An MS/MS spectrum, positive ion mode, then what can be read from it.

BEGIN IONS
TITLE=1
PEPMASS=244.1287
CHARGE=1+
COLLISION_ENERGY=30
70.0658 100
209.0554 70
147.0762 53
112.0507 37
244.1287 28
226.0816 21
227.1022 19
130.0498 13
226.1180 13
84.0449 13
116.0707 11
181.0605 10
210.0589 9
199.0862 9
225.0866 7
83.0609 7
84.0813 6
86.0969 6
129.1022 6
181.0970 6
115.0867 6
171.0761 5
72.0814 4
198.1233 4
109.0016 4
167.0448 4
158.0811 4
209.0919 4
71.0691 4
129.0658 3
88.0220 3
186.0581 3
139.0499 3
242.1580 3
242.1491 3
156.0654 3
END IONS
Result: Pro-Gln, NC(=O)CCC(NC(=O)C1CCCN1)C(=O)O or a close isomer (C10H17N3O4, [M+H]+). Likely class: Carboxylic acids and derivatives. Estimated probability 0.91. RT 384 s.
Structure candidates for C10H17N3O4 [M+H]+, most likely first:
  Pro-Gln, NC(=O)CCC(NC(=O)C1CCCN1)C(=O)O: 0.41
  other: 0.59

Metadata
Sample origin: Mus musculus gut microbiota
Mass spectrometer: Thermo Q Exactive Orbitrap
Time: 24 h
Method: HILIC positive mode
Treatment: 13C-cellulose
Material: culture medium of fecal microbiota
Dose: 4 g/L
This injection: chromatography: HILIC; SeQuant ZIC-HILIC (150 x 2.1mm, 5um)
Title: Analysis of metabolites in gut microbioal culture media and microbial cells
